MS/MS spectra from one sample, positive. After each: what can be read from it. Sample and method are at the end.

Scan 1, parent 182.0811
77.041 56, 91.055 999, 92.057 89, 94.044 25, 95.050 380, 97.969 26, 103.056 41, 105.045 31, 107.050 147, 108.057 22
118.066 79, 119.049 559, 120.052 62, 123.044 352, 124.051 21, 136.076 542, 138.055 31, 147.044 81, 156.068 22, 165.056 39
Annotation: [M+H]+, C9H11NO3, OC(=O)C(N)Cc1ccc(O)cc1, Tyrosine [level 2]. Belongs to Organic acids and derivatives / Carboxylic acids and derivatives. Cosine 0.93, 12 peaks. Eluted at 20 s.
Peaks:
  m/z 147.044 C9H7O2+ loss of H2O + NH3
  m/z 136.076 C8H10NO+ tyrosine immonium
  m/z 123.044 C7H7O2+ loss of C2H5NO
  m/z 119.049 C8H7O+ loss of CH5NO2
  m/z 118.066 C8H8N+ loss of CH2O2 + H2O
  m/z 107.050 C7H7O+ hydroxybenzyl
  m/z 95.050 C6H7O+ from *c1ccc(O)cc1

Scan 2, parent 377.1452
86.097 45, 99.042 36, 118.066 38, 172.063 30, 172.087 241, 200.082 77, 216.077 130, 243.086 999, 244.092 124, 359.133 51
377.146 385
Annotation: Level 2: Riboflavin | C17H20N4O6 | [M+H]+ | Cc1cc2nc3c(=O)[nH]c(=O)nc-3n(CC(O)C(O)C(O)CO)c2cc1C. (Organoheterocyclic compounds > Pteridines and derivatives). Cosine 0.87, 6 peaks. Eluted at 170 s.
Peaks:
  m/z 377.146 precursor
  m/z 243.086 C11H15O6+ loss of C6H6N4
  m/z 216.077 C11H10N3O2+ loss of C6H11NO4
  m/z 200.082 C11H10N3O+ loss of C6H11NO5
  m/z 172.087 C10H10N3+

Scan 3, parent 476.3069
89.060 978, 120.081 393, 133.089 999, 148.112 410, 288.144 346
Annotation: The ion is C20H46NO11+. Likely class: Organooxygen compounds. (p = 0.90). Eluted at 189 s.
Peaks:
  m/z 89.060 C4H9O2+

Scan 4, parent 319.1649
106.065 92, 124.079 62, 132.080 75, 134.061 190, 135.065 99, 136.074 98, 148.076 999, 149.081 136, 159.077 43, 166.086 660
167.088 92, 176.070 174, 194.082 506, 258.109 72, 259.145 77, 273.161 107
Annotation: C17H23N2O4+; most likely C17H22N2O4 as [M+H]+. No structure assigned. (p = 0.88). Eluted at 230 s.
Peaks:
  m/z 273.161 C16H21N2O2+ loss of CH2O2
  m/z 259.145 C15H19N2O2+ loss of C2H4O2
  m/z 194.082 C10H12NO3+ loss of C7H11NO
  m/z 176.070 C10H10NO2+ loss of C7H13NO2
  m/z 166.086 C9H12NO2+ loss of C8H11NO2
  m/z 159.077 C6H11N2O3+ loss of C11H12O
  m/z 148.076 C9H10NO+ loss of C8H13NO3
  m/z 135.065 C5H11O4+ loss of C12H12N2
  m/z 134.061 C8H8NO+ loss of C9H15NO3
  m/z 132.080 C9H10N+ loss of C8H13NO4
  m/z 106.065 C7H8N+

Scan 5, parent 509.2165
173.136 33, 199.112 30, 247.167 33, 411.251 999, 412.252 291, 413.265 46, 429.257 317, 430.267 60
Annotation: C24H38NaO8S+; most likely C24H38O8S as [M+Na]+. No structure assigned. Likely class: Steroids and steroid derivatives. (p = 0.99). Eluted at 270 s.
Peaks:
  m/z 413.265 C24H38NaO4+ loss of O4S
  m/z 411.251 C24H36NaO4+ loss of H2O4S
Candidates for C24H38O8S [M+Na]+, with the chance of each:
  CC(CCC(=O)O)C1CCC2C3C(O)CC4CC(OS(=O)(=O)O)CCC4(C)C3CC(=O)C12C (in silico) 0.13
  CC(CCC(=O)O)C1CCC2C3C(OS(=O)(=O)O)CC4CC(=O)CCC4(C)C3CC(O)C12C 0.13
  CC(CCC(=O)O)C1CCC2C3C(=O)CC4CC(O)CCC4(C)C3CC(OS(=O)(=O)O)C12C (in silico) 0.03
  none of these 0.71

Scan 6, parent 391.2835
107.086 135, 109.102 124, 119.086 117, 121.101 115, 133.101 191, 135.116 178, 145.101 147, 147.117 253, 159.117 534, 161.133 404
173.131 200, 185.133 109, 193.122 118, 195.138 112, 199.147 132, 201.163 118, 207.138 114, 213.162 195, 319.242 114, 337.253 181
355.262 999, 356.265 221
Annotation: C24H39O4+; most likely C24H38O4 as [M+H]+. No structure assigned. Likely class: Steroids and steroid derivatives. (p = 0.81). Eluted at 287 s.
Peaks:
  m/z 355.262 C24H35O2+ loss of 2 H2O
  m/z 337.253 C24H33O+ loss of 3 H2O
  m/z 319.242 C24H31+ loss of H8O4
  m/z 207.138 C13H19O2+ loss of C11H20O2
  m/z 201.163 C15H21+ loss of C9H18O4
  m/z 199.147 C15H19+ loss of C9H20O4
  m/z 195.138 C12H19O2+ loss of C12H20O2
  m/z 193.122 C12H17O2+ loss of C12H22O2
  m/z 185.133 C14H17+
  m/z 161.133 C12H17+
  m/z 159.117 C12H15+
  m/z 147.117 C11H15+
  m/z 145.101 C11H13+
  m/z 135.116 C10H15+
  m/z 133.101 C10H13+
  m/z 121.101 C9H13+
  m/z 119.086 C9H11+
  m/z 109.102 C8H13+
  m/z 107.086 C8H11+
Candidates, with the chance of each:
  CC(CCC(=O)O)C1CCC2C3CC(=O)C4CC(O)CCC4(C)C3CCC12C as [M+H]+ 0.16
  3beta,7beta-Dihydroxychol-5-en-24-oic Acid, CC(CCC(=O)O)C1CCC2C3C(O)C=C4CC(O)CCC4(C)C3CCC12C as [M+H]+ 0.06
  Muricholic acid, CC(CCC(=O)O)C1CCC2C3C(O)C(O)C4CC(O)CCC4(C)C3CCC12C as [M+H-H2O]+ 0.04
  12alpha-hydroxy-3-oxo-5beta-cholan-24-oate, CC(CCC(=O)O)C1CCC2C3CCC4CC(=O)CCC4(C)C3CC(O)C12C as [M+H]+ 0.04
  none of these 0.70

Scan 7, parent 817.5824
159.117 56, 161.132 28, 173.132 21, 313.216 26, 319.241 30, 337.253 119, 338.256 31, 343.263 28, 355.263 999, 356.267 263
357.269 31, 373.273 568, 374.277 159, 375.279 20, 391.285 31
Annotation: The ion is C48H81O10+. Likely class: Steroids and steroid derivatives. (p = 1.00). Eluted at 289 s.
Peaks:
  m/z 373.273 C24H37O3+
  m/z 355.263 C24H35O2+
  m/z 337.253 C24H33O+
  m/z 159.117 C12H15+
Candidates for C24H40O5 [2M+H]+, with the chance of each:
  cholic acid, CC(CCC(=O)O)C1CCC2C3C(O)CC4CC(O)CCC4(C)C3CC(O)C12C 0.30
  none of these 0.70

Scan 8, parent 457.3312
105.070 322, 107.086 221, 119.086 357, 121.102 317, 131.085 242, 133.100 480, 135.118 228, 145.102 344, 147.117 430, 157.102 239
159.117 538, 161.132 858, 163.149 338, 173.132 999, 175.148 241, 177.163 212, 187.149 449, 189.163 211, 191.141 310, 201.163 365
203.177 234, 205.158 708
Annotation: The ion is C29H45O4+. (p = 1.00). Eluted at 297 s.
Peaks:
  m/z 201.163 C15H21+
  m/z 189.163 C14H21+
  m/z 187.149 C14H19+
  m/z 177.163 C13H21+
  m/z 175.148 C13H19+
  m/z 173.132 C13H17+
  m/z 163.149 C12H19+
  m/z 161.132 C12H17+
  m/z 159.117 C12H15+
  m/z 147.117 C11H15+
  m/z 145.102 C11H13+
  m/z 133.100 C10H13+
  m/z 131.085 C10H11+
  m/z 121.102 C9H13+
  m/z 119.086 C9H11+
  m/z 107.086 C8H11+
  m/z 105.070 C8H9+

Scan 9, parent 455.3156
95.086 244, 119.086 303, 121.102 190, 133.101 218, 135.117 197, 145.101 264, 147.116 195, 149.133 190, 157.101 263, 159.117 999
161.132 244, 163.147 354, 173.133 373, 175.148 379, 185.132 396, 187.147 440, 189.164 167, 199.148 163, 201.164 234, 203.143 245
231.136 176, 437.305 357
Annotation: The ion is C29H43O4+. (p = 0.99). Eluted at 310 s.
Peaks:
  m/z 437.305 C29H41O3+ loss of H2O
  m/z 203.143 C14H19O+
  m/z 201.164 C15H21+
  m/z 199.148 C15H19+
  m/z 189.164 C14H21+
  m/z 187.147 C14H19+
  m/z 185.132 C14H17+
  m/z 175.148 C13H19+
  m/z 173.133 C13H17+
  m/z 163.147 C12H19+
  m/z 161.132 C12H17+
  m/z 159.117 C12H15+
  m/z 157.101 C12H13+
  m/z 149.133 C11H17+
  m/z 147.116 C11H15+
  m/z 145.101 C11H13+
  m/z 135.117 C10H15+
  m/z 133.101 C10H13+
  m/z 121.102 C9H13+
  m/z 119.086 C9H11+
  m/z 95.086 C7H11+

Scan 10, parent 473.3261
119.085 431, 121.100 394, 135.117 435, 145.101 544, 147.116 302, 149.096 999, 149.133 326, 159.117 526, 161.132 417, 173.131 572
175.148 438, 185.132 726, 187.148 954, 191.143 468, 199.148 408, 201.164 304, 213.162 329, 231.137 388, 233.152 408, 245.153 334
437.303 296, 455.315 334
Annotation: C29H45O5+; most likely C29H44O5 as [M+H]+. No structure assigned. (p = 0.91). Eluted at 310 s.
Peaks:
  m/z 455.315 C29H43O4+ loss of H2O
  m/z 245.153 C16H21O2+
  m/z 231.137 C15H19O2+
  m/z 201.164 C15H21+
  m/z 199.148 C15H19+
  m/z 191.143 C13H19O+
  m/z 187.148 C14H19+
  m/z 185.132 C14H17+
  m/z 175.148 C13H19+
  m/z 161.132 C12H17+
  m/z 159.117 C12H15+
  m/z 149.133 C11H17+
  m/z 149.096 C10H13O+
  m/z 147.116 C11H15+
  m/z 145.101 C11H13+
  m/z 135.117 C10H15+
  m/z 119.085 C9H11+

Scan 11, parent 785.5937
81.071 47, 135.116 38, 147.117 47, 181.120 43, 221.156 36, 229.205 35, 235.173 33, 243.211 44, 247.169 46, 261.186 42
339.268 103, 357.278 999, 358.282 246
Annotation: The ion is C48H81O8+. Likely class: Steroids and steroid derivatives. (p = 0.99). Eluted at 325 s.
Peaks:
  m/z 357.278 C24H37O2+
  m/z 339.268 C24H35O+
  m/z 261.186 C17H25O2+
  m/z 247.169 C16H23O2+
  m/z 243.211 C18H27+
  m/z 147.117 C11H15+
  m/z 81.071 C6H9+
Candidates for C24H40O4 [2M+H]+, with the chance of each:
  Deoxycholic acid, CC(CCC(=O)O)C1CCC2C3CCC4CC(O)CCC4(C)C3CC(O)C12C 0.30
  none of these 0.70

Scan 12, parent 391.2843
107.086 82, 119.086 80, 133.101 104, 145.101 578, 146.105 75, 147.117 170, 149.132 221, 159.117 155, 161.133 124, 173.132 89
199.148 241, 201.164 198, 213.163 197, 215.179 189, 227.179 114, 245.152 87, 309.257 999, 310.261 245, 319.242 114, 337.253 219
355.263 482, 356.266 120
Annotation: C24H38O4, seen as [M+H]+. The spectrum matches 12-Ketolithocholic acid, CC(CCC(=O)O)C1CCC2C3CCC4CC(O)CCC4(C)C3CC(=O)C12C (MSI level 2). (Steroids and steroid derivatives). Eluted at 341 s.
Peaks:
  m/z 355.263 C24H35O2+ loss of 2 H2O
  m/z 337.253 C24H33O+ loss of 3 H2O
  m/z 319.242 C24H31+ loss of H8O4
  m/z 309.257 C23H33+ loss of CH6O4
  m/z 227.179 C17H23+ loss of C7H16O4
  m/z 215.179 C16H23+ loss of C8H16O4
  m/z 213.163 C16H21+ loss of C8H18O4
  m/z 201.164 C15H21+ loss of C9H18O4
  m/z 199.148 C15H19+ loss of C9H20O4
  m/z 173.132 C13H17+
  m/z 161.133 C12H17+
  m/z 159.117 C12H15+
  m/z 149.132 C11H17+
  m/z 147.117 C11H15+
  m/z 145.101 C11H13+
  m/z 133.101 C10H13+
  m/z 119.086 C9H11+
  m/z 107.086 C8H11+

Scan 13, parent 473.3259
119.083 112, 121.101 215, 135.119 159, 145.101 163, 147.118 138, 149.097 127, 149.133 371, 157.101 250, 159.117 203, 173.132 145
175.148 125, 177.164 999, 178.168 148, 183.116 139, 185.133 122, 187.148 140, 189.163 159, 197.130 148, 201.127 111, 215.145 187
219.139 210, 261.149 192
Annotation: C29H45O5+; most likely C29H44O5 as [M+H]+. No structure assigned. (p = 0.91). Eluted at 359 s.
Peaks:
  m/z 261.149 C16H21O3+
  m/z 201.127 C14H17O+
  m/z 189.163 C14H21+
  m/z 187.148 C14H19+
  m/z 185.133 C14H17+
  m/z 183.116 C14H15+
  m/z 177.164 C13H21+
  m/z 175.148 C13H19+
  m/z 173.132 C13H17+
  m/z 159.117 C12H15+
  m/z 157.101 C12H13+
  m/z 149.133 C11H17+
  m/z 145.101 C11H13+
  m/z 121.101 C9H13+

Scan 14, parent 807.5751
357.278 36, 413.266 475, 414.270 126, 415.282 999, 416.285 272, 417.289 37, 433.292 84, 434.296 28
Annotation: The ion is C48H80NaO8+. Likely class: Steroids and steroid derivatives. (p = 1.00). Eluted at 363 s.
Peaks:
  m/z 433.292 C24H42NaO5+
  m/z 415.282 C24H40NaO4+
  m/z 413.266 C24H38NaO4+

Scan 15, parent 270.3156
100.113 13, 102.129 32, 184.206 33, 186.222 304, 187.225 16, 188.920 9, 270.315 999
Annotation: The ion is C18H40N+. Likely class: Organonitrogen compounds. (p = 1.00). Eluted at 370 s.
Peaks:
  m/z 270.315 precursor
  m/z 186.222 C12H28N+ loss of C6H12
  m/z 184.206 C12H26N+ loss of C6H14

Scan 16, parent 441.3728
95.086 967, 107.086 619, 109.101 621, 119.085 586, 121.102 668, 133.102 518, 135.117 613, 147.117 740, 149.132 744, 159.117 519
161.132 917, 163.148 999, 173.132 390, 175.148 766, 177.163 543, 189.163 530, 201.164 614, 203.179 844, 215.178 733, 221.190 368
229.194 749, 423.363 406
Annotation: The ion is C30H49O2+. Likely class: Prenol lipids. (p = 1.00). Eluted at 438 s.
Peaks:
  m/z 423.363 C30H47O+ loss of H2O
  m/z 221.190 C15H25O+
  m/z 203.179 C15H23+
  m/z 201.164 C15H21+
  m/z 189.163 C14H21+
  m/z 177.163 C13H21+
  m/z 175.148 C13H19+
  m/z 173.132 C13H17+
  m/z 163.148 C12H19+
  m/z 161.132 C12H17+
  m/z 159.117 C12H15+
  m/z 149.132 C11H17+
  m/z 147.117 C11H15+
  m/z 135.117 C10H15+
  m/z 133.102 C10H13+
  m/z 121.102 C9H13+
  m/z 119.085 C9H11+
  m/z 109.101 C8H13+
  m/z 107.086 C8H11+
  m/z 95.086 C7H11+

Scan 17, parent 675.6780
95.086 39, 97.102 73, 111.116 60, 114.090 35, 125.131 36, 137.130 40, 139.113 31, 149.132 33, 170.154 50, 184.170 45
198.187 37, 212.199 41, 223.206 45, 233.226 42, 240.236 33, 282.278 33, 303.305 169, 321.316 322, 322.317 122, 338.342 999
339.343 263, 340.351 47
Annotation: The ion is C44H87N2O2+. Likely class: Fatty Acyls. (p = 0.99). Eluted at 556 s.
Peaks:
  m/z 338.342 C22H44NO+
  m/z 321.316 C22H41O+
  m/z 303.305 C22H39+
  m/z 233.226 C17H29+
  m/z 223.206 C15H27O+
  m/z 184.170 C11H22NO+
  m/z 170.154 C10H20NO+
  m/z 111.116 C8H15+
  m/z 97.102 C7H13+

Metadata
Organism or sample type: Mus musculus
Acquired on: maXis
Sample metadata: genotype: ChAT-Cre; treatment: control (no stimulation); latitude and longitude as deposited: 34.15 N, 118.14 W; extract: 50% methanol; method: C18 UHPLC maXis positive; time: post-injection day 10; material: cecal content
Data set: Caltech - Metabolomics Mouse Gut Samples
Keywords: mouse, fecal, cecum
